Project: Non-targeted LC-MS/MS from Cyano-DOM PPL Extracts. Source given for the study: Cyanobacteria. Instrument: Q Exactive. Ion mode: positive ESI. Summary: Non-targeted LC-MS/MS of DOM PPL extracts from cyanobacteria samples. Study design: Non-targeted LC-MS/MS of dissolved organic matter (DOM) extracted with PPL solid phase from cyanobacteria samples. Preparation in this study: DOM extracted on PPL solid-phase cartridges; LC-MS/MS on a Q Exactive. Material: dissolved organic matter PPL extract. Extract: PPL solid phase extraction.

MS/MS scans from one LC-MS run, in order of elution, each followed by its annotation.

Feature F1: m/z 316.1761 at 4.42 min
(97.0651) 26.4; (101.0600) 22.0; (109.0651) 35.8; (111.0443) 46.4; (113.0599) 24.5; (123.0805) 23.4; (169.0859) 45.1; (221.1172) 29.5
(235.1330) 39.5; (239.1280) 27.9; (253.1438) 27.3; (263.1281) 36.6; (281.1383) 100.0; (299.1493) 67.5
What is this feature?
Composition C15H26NO6+; not identified further.
Annotated peaks: 299.1493 = C15H23O6+ (loss of NH3); 281.1383 = C15H21O5+ (loss of H2O + NH3); 263.1281 = C15H19O4+ (loss of 2 H2O + NH3); 253.1438 = C14H21O4+ (loss of CH5NO2); 239.1280 = C13H19O4+ (loss of C2H7NO2); 235.1330 = C14H19O3+ (loss of CH7NO3); 221.1172 = C13H17O3+ (loss of C2H9NO3); 169.0859 = C9H13O3+; 123.0805 = C8H11O+; 113.0599 = C6H9O2+; 111.0443 = C6H7O2+; 109.0651 = C7H9O+; 101.0600 = C5H9O2+; 97.0651 = C6H9O+

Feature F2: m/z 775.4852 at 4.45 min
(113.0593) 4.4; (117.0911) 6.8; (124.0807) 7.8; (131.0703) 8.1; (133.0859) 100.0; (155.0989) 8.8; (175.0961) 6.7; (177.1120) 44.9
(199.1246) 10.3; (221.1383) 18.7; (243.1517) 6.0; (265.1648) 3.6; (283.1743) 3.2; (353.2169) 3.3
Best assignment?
No confident match or formula.

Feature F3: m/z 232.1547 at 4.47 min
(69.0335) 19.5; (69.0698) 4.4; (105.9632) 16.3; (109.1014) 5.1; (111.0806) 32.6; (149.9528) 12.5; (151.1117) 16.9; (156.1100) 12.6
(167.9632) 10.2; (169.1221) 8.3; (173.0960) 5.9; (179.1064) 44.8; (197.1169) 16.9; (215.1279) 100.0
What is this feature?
Composition C11H22NO4+; not identified further.
Annotated peaks: 215.1279 = C11H19O4+ (loss of NH3); 197.1169 = C11H17O3+ (loss of H2O + NH3); 179.1064 = C11H15O2+ (loss of 2 H2O + NH3); 169.1221 = C10H17O2+ (loss of CH5NO2); 151.1117 = C10H15O+ (loss of CH7NO3); 111.0806 = C7H11O+; 109.1014 = C8H13+; 69.0698 = C5H9+; 69.0335 = C4H5O+

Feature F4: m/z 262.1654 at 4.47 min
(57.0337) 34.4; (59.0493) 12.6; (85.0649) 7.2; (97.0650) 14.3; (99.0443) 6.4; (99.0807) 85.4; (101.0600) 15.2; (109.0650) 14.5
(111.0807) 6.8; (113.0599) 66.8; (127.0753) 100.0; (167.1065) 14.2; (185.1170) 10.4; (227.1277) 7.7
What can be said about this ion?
C12H24NO5+; most likely C12H20O5 as [M+NH4]+. No structure assigned.
Annotated peaks: 227.1277 = C12H19O4+ (loss of H2O + NH3); 185.1170 = C10H17O3+ (loss of C2H7NO2); 167.1065 = C10H15O2+ (loss of C2H9NO3); 127.0753 = C7H11O2+; 113.0599 = C6H9O2+; 111.0807 = C7H11O+; 109.0650 = C7H9O+; 101.0600 = C5H9O2+; 99.0807 = C6H11O+; 99.0443 = C5H7O2+; 97.0650 = C6H9O+; 85.0649 = C5H9O+; 59.0493 = C3H7O+; 57.0337 = C3H5O+

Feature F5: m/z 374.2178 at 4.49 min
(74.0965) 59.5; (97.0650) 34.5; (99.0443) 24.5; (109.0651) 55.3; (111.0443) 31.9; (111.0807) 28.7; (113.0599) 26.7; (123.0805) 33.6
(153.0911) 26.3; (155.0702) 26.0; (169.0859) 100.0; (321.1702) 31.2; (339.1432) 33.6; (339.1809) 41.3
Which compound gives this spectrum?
Composition C18H32NO7+; not identified further.
Annotated peaks: 339.1809 = C18H27O6+ (loss of H2O + NH3); 321.1702 = C18H25O5+ (loss of 2 H2O + NH3); 169.0859 = C9H13O3+; 155.0702 = C8H11O3+; 153.0911 = C9H13O2+; 123.0805 = C8H11O+; 113.0599 = C6H9O2+; 111.0807 = C7H11O+; 111.0443 = C6H7O2+; 109.0651 = C7H9O+; 99.0443 = C5H7O2+; 97.0650 = C6H9O+

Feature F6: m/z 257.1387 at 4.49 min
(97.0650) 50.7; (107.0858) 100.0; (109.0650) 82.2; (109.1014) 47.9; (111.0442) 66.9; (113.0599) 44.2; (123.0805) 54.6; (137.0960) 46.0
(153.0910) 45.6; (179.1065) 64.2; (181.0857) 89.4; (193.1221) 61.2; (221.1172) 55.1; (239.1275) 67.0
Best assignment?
C13H21O5+; most likely C13H20O5 as [M+H]+. No structure assigned.
Annotated peaks: 239.1275 = C13H19O4+ (loss of H2O); 221.1172 = C13H17O3+ (loss of 2 H2O); 193.1221 = C12H17O2+ (loss of CH2O2 + H2O); 181.0857 = C10H13O3+ (loss of C3H8O2); 179.1065 = C11H15O2+ (loss of C2H6O3); 153.0910 = C9H13O2+; 137.0960 = C9H13O+; 123.0805 = C8H11O+; 113.0599 = C6H9O2+; 111.0442 = C6H7O2+; 109.1014 = C8H13+; 109.0650 = C7H9O+; 107.0858 = C8H11+; 97.0650 = C6H9O+

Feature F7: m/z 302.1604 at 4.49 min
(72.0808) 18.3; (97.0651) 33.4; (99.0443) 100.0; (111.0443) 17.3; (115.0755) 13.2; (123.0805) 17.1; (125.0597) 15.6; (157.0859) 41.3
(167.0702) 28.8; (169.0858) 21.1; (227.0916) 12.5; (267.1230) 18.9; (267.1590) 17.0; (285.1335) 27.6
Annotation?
Composition C14H24NO6+; not identified further.
Annotated peaks: 285.1335 = C14H21O6+ (loss of NH3); 267.1230 = C14H19O5+ (loss of H2O + NH3); 227.0916 = C11H15O5+ (loss of C3H9NO); 169.0858 = C9H13O3+; 167.0702 = C9H11O3+; 157.0859 = C8H13O3+; 125.0597 = C7H9O2+; 123.0805 = C8H11O+; 115.0755 = C6H11O2+; 111.0443 = C6H7O2+; 99.0443 = C5H7O2+; 97.0651 = C6H9O+

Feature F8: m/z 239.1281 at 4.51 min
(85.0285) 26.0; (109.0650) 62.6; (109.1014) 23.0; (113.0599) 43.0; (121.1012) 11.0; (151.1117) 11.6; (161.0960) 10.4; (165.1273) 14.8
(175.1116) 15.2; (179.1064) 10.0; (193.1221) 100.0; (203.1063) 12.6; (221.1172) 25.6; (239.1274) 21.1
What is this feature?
Composition C13H19O4+; not identified further.
Annotated peaks: 239.1274 = C13H19O4+ precursor; 221.1172 = C13H17O3+ (loss of H2O); 203.1063 = C13H15O2+ (loss of 2 H2O); 193.1221 = C12H17O2+ (loss of CH2O2); 179.1064 = C11H15O2+ (loss of C2H4O2); 175.1116 = C12H15O+ (loss of CH2O2 + H2O); 165.1273 = C11H17O+ (loss of C2H2O3); 161.0960 = C11H13O+ (loss of C2H6O3); 151.1117 = C10H15O+ (loss of C3H4O3); 121.1012 = C9H13+; 113.0599 = C6H9O2+; 109.1014 = C8H13+; 109.0650 = C7H9O+; 85.0285 = C4H5O2+
